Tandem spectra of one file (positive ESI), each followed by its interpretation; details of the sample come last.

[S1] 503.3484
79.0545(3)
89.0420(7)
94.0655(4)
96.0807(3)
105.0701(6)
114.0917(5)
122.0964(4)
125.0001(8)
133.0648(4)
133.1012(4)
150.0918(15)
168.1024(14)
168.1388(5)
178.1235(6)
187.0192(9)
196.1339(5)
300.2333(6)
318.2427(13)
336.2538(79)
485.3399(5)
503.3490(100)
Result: The ion is C29H47N2O5+. tR 330 s.
Fragment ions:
  503.3490 precursor
  336.2538 C20H34NO3+
  318.2427 C20H32NO2+
  300.2333 C20H30NO+
  196.1339 C11H18NO2+
  178.1235 C11H16NO+
  168.1388 C10H18NO+
  168.1024 C9H14NO2+
  150.0918 C9H12NO+
  133.1012 C10H13+
  133.0648 C9H9O+
  122.0964 C8H12N+
  114.0917 C6H12NO+
  105.0701 C8H9+
  96.0807 C6H10N+
  94.0655 C6H8N+
  79.0545 C6H7+

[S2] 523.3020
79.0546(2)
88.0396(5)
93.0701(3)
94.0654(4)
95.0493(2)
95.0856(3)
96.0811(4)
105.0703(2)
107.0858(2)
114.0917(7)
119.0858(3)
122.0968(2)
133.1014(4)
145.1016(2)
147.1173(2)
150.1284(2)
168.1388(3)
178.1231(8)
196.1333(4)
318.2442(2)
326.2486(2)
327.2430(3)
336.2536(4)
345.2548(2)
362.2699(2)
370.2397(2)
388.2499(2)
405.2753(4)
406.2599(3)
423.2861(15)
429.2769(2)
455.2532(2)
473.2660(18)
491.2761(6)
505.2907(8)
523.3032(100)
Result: Ion formula probably C27H43N2O8+. tR 331 s.
Fragment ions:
  523.3032 precursor
  505.2907 C27H41N2O7+
  491.2761 C26H39N2O7+
  473.2660 C26H37N2O6+
  455.2532 C26H35N2O5+
  423.2861 C23H39N2O5+
  406.2599 C23H36NO5+
  405.2753 C23H37N2O4+
  388.2499 C23H34NO4+
  362.2699 C22H36NO3+
  345.2548 C21H33N2O2+
  336.2536 C20H34NO3+
  327.2430 C21H31N2O+
  326.2486 C22H32NO+
  318.2442 C20H32NO2+
  196.1333 C11H18NO2+
  178.1231 C11H16NO+
  168.1388 C10H18NO+
  150.1284 C10H16N+
  147.1173 C11H15+
  145.1016 C11H13+
  133.1014 C10H13+
  122.0968 C8H12N+
  119.0858 C9H11+
  114.0917 C6H12NO+
  107.0858 C8H11+
  105.0703 C8H9+
  96.0811 C6H10N+
  95.0856 C7H11+
  95.0493 C6H7O+
  94.0654 C6H8N+
  93.0701 C7H9+
  88.0396 C3H6NO2+
  79.0546 C6H7+

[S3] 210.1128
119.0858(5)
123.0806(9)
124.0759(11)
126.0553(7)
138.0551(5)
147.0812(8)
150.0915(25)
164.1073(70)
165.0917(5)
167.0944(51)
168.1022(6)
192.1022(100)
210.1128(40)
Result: The ion is C11H16NO3+. tR 333 s.
Fragment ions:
  210.1128 precursor
  192.1022 C11H14NO2+
  168.1022 C9H14NO2+
  167.0944 C9H13NO2+•
  165.0917 C10H13O2+
  164.1073 C10H14NO+
  150.0915 C9H12NO+
  147.0812 C10H11O+
  138.0551 C7H8NO2+
  126.0553 C6H8NO2+
  124.0759 C7H10NO+
  123.0806 C8H11O+
  119.0858 C9H11+

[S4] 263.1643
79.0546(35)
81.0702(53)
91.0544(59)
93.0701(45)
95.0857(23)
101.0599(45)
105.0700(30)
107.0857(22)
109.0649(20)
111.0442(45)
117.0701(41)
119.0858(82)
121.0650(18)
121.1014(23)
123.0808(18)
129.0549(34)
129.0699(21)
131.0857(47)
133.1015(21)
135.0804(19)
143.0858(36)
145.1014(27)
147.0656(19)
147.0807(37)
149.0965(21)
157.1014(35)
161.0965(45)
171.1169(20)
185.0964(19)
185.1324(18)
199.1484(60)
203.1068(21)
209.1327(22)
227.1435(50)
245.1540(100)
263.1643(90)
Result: The ion is C16H23O3+. tR 336 s.
Fragment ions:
  263.1643 precursor
  245.1540 C16H21O2+
  227.1435 C16H19O+
  209.1327 C16H17+
  203.1068 C13H15O2+
  199.1484 C15H19+
  185.1324 C14H17+
  185.0964 C13H13O+
  171.1169 C13H15+
  161.0965 C11H13O+
  157.1014 C12H13+
  149.0965 C10H13O+
  147.0807 C10H11O+
  145.1014 C11H13+
  143.0858 C11H11+
  135.0804 C9H11O+
  133.1015 C10H13+
  131.0857 C10H11+
  129.0699 C10H9+
  129.0549 C6H9O3+
  123.0808 C8H11O+
  121.1014 C9H13+
  121.0650 C8H9O+
  119.0858 C9H11+
  117.0701 C9H9+
  111.0442 C6H7O2+
  109.0649 C7H9O+
  107.0857 C8H11+
  105.0700 C8H9+
  101.0599 C5H9O2+
  95.0857 C7H11+
  93.0701 C7H9+
  91.0544 C7H7+
  81.0702 C6H9+
  79.0546 C6H7+

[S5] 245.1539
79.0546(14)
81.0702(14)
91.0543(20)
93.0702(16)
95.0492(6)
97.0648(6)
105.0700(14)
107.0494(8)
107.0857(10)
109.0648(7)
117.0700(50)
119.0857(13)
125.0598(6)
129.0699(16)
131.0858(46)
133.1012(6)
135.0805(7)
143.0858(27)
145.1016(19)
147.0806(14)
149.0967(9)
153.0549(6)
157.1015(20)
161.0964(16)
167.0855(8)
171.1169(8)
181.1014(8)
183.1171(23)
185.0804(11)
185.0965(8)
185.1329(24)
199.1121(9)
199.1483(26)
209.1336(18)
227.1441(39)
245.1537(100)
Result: The ion is C16H21O2+. Co-elutes with S4, which gives this ion as a fragment: possibly formed in the source. tR 336 s.
Fragment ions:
  245.1537 precursor
  227.1441 C16H19O+
  209.1336 C16H17+
  199.1483 C15H19+
  199.1121 C14H15O+
  185.1329 C14H17+
  185.0965 C13H13O+
  183.1171 C14H15+
  181.1014 C14H13+
  171.1169 C13H15+
  167.0855 C13H11+
  161.0964 C11H13O+
  157.1015 C12H13+
  149.0967 C10H13O+
  147.0806 C10H11O+
  145.1016 C11H13+
  143.0858 C11H11+
  135.0805 C9H11O+
  133.1012 C10H13+
  131.0858 C10H11+
  129.0699 C10H9+
  125.0598 C7H9O2+
  119.0857 C9H11+
  117.0700 C9H9+
  109.0648 C7H9O+
  107.0857 C8H11+
  107.0494 C7H7O+
  105.0700 C8H9+
  97.0648 C6H9O+
  95.0492 C6H7O+
  93.0702 C7H9+
  91.0543 C7H7+
  81.0702 C6H9+
  79.0546 C6H7+

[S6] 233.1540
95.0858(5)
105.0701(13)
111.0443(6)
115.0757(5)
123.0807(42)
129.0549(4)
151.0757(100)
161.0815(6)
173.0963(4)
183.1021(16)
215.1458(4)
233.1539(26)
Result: The ion is C15H21O2+. tR 337 s.
Fragment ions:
  233.1539 precursor
  173.0963 C12H13O+
  151.0757 C9H11O2+
  123.0807 C8H11O+
  115.0757 C6H11O2+
  111.0443 C6H7O2+
  105.0701 C8H9+
  95.0858 C7H11+

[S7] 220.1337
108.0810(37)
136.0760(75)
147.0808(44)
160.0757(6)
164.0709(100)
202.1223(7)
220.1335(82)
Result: The ion is C13H18NO2+. tR 343 s.
Fragment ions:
  220.1335 precursor
  202.1223 C13H16NO+
  164.0709 C9H10NO2+
  160.0757 C10H10NO+
  147.0808 C10H11O+
  136.0760 C8H10NO+
  108.0810 C7H10N+

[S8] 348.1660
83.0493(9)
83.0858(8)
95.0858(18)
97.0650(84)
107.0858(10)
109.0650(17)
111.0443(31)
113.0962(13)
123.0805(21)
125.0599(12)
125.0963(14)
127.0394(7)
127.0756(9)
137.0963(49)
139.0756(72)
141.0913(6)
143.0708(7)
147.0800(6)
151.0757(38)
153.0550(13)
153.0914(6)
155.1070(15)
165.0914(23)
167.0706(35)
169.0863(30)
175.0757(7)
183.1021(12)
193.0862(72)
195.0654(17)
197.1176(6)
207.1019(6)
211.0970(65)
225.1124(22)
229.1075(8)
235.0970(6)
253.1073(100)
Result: Likely formula C15H22O8 ([M+NH4]+, ion C15H26NO8+). tR 344 s.
Fragment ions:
  253.1073 C13H17O5+
  235.0970 C13H15O4+
  229.1075 C11H17O5+
  225.1124 C12H17O4+
  211.0970 C11H15O4+
  207.1019 C12H15O3+
  197.1176 C11H17O3+
  183.1021 C10H15O3+
  175.0757 C11H11O2+
  169.0863 C9H13O3+
  167.0706 C9H11O3+
  165.0914 C10H13O2+
  155.1070 C9H15O2+
  153.0914 C9H13O2+
  153.0550 C8H9O3+
  151.0757 C9H11O2+
  147.0800 C10H11O+
  143.0708 C7H11O3+
  141.0913 C8H13O2+
  139.0756 C8H11O2+
  137.0963 C9H13O+
  127.0756 C7H11O2+
  127.0394 C6H7O3+
  125.0963 C8H13O+
  125.0599 C7H9O2+
  123.0805 C8H11O+
  113.0962 C7H13O+
  111.0443 C6H7O2+
  109.0650 C7H9O+
  107.0858 C8H11+
  97.0650 C6H9O+
  95.0858 C7H11+
  83.0858 C6H11+
  83.0493 C5H7O+

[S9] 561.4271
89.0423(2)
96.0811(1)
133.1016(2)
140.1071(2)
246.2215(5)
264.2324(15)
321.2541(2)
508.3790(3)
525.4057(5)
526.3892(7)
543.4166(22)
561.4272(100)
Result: The ion is C33H57N2O5+. tR 348 s.
Fragment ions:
  561.4272 precursor
  543.4166 C33H55N2O4+
  526.3892 C33H52NO4+
  525.4057 C33H53N2O3+
  508.3790 C33H50NO3+
  321.2541 C19H33N2O2+
  264.2324 C17H30NO+
  246.2215 C17H28N+
  140.1071 C8H14NO+
  133.1016 C10H13+
  96.0811 C6H10N+

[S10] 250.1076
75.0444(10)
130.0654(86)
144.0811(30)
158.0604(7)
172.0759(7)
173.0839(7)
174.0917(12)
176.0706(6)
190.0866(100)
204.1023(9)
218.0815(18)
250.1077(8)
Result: Likely formula C13H15NO4 ([M+H]+, ion C13H16NO4+). tR 348 s.
Fragment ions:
  250.1077 precursor
  218.0815 C12H12NO3+
  204.1023 C12H14NO2+
  190.0866 C11H12NO2+
  176.0706 C10H10NO2+
  174.0917 C11H12NO+
  172.0759 C11H10NO+
  158.0604 C10H8NO+
  144.0811 C10H10N+
  130.0654 C9H8N+
  75.0444 C3H7O2+

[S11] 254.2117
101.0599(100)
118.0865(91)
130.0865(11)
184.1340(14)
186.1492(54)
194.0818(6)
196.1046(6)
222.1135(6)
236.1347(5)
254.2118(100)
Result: The ion is C15H28NO2+. tR 350 s.
Fragment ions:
  254.2118 precursor
  186.1492 C10H20NO2+
  184.1340 C10H18NO2+
  130.0865 C6H12NO2+
  118.0865 C5H12NO2+
  101.0599 C5H9O2+

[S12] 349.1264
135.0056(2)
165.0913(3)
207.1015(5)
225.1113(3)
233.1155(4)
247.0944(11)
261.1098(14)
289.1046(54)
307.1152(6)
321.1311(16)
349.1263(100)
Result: Likely formula C16H22O7 ([M+Na]+, ion C16H22NaO7+). tR 352 s.
Fragment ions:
  349.1263 precursor
  321.1311 C15H22NaO6+
  307.1152 C14H20NaO6+
  289.1046 C14H18NaO5+
  261.1098 C13H18NaO4+
  247.0944 C12H16NaO4+
  233.1155 C12H18NaO3+
  207.1015 C12H15O3+
  165.0913 C10H13O2+
  135.0056 C5H4NaO3+

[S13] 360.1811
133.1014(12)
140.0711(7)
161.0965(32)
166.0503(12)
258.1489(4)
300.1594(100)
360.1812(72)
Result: Likely formula C20H25NO5 ([M+H]+, ion C20H26NO5+). tR 353 s.
Fragment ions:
  360.1812 precursor
  300.1594 C18H22NO3+
  258.1489 C16H20NO2+
  166.0503 C8H8NO3+
  161.0965 C11H13O+
  140.0711 C7H10NO2+
  133.1014 C10H13+

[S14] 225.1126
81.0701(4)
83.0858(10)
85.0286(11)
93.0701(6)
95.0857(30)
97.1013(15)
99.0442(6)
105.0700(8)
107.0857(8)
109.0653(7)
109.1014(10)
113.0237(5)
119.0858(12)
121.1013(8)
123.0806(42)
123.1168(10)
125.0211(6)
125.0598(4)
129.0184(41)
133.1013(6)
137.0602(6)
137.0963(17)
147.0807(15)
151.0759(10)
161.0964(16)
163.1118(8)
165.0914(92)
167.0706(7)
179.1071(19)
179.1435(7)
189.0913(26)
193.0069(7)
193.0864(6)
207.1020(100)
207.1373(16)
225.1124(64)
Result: The ion is C12H17O4+. tR 353 s.
Fragment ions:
  225.1124 precursor
  207.1020 C12H15O3+
  193.0864 C11H13O3+
  189.0913 C12H13O2+
  179.1071 C11H15O2+
  167.0706 C9H11O3+
  165.0914 C10H13O2+
  163.1118 C11H15O+
  161.0964 C11H13O+
  151.0759 C9H11O2+
  147.0807 C10H11O+
  137.0963 C9H13O+
  137.0602 C8H9O2+
  133.1013 C10H13+
  129.0184 C5H5O4+
  125.0598 C7H9O2+
  123.1168 C9H15+
  123.0806 C8H11O+
  121.1013 C9H13+
  119.0858 C9H11+
  113.0237 C5H5O3+
  109.1014 C8H13+
  109.0653 C7H9O+
  107.0857 C8H11+
  105.0700 C8H9+
  99.0442 C5H7O2+
  97.1013 C7H13+
  95.0857 C7H11+
  93.0701 C7H9+
  85.0286 C4H5O2+
  83.0858 C6H11+
  81.0701 C6H9+

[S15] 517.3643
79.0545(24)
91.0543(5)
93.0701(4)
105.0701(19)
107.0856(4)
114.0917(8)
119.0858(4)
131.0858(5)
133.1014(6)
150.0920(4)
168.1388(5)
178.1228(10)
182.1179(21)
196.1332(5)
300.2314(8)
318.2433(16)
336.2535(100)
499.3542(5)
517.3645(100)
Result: The ion is C30H49N2O5+. tR 356 s.
Fragment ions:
  517.3645 precursor
  499.3542 C30H47N2O4+
  336.2535 C20H34NO3+
  318.2433 C20H32NO2+
  196.1332 C11H18NO2+
  182.1179 C10H16NO2+
  178.1228 C11H16NO+
  168.1388 C10H18NO+
  150.0920 C9H12NO+
  133.1014 C10H13+
  131.0858 C10H11+
  119.0858 C9H11+
  114.0917 C6H12NO+
  107.0856 C8H11+
  105.0701 C8H9+
  93.0701 C7H9+
  91.0543 C7H7+
  79.0545 C6H7+

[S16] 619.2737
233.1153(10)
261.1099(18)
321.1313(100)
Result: The ion is C30H44NaO12+. tR 359 s.
Fragment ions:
  321.1313 C15H22NaO6+
  261.1099 C13H18NaO4+
  233.1153 C12H18NaO3+

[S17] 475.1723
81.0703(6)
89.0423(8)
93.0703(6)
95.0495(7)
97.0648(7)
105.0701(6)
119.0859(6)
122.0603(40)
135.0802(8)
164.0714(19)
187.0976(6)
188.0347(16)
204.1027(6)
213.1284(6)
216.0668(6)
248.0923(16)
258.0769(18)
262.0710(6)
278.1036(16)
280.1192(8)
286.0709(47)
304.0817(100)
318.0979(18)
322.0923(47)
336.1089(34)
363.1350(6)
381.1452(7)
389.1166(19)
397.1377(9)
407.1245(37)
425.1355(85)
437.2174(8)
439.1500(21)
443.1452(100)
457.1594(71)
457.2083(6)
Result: Likely formula C23H26N2O9 ([M+H]+, ion C23H27N2O9+). tR 361 s.
Fragment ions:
  457.1594 C23H25N2O8+
  443.1452 C22H23N2O8+
  439.1500 C23H23N2O7+
  425.1355 C22H21N2O7+
  407.1245 C22H19N2O6+
  381.1452 C21H21N2O5+
  363.1350 C21H19N2O4+
  336.1089 C16H18NO7+
  322.0923 C15H16NO7+
  318.0979 C16H16NO6+
  304.0817 C15H14NO6+
  286.0709 C15H12NO5+
  280.1192 C14H18NO5+
  278.1036 C14H16NO5+
  262.0710 C13H12NO5+
  258.0769 C14H12NO4+
  248.0923 C13H14NO4+
  216.0668 C12H10NO3+
  213.1284 C15H17O+
  204.1027 C12H14NO2+
  188.0347 C10H6NO3+
  187.0976 C9H15O4+
  164.0714 C9H10NO2+
  135.0802 C9H11O+
  122.0603 C7H8NO+
  119.0859 C9H11+
  105.0701 C8H9+
  97.0648 C6H9O+
  95.0495 C6H7O+
  93.0703 C7H9+
  81.0703 C6H9+

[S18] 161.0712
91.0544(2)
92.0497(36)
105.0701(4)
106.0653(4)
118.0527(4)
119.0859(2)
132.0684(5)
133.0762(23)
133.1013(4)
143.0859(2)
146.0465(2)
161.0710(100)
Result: Likely formula C9H8N2O ([M+H]+, ion C9H9N2O+). tR 363 s.
Fragment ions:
  161.0710 precursor
  133.0762 C8H9N2+
  132.0684 C8H8N2+•
  118.0527 C7H6N2+•
  106.0653 C7H8N+
  105.0701 C8H9+
  92.0497 C6H6N+
  91.0544 C7H7+

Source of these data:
Organism or sample type: Pseudo-nitzschia delicatissima
Instrument: Q-Exactive
Material: culture dissolved organic matter
Extract: unfiltered
Project: Pseudonitzschia Metabolomes
Keywords: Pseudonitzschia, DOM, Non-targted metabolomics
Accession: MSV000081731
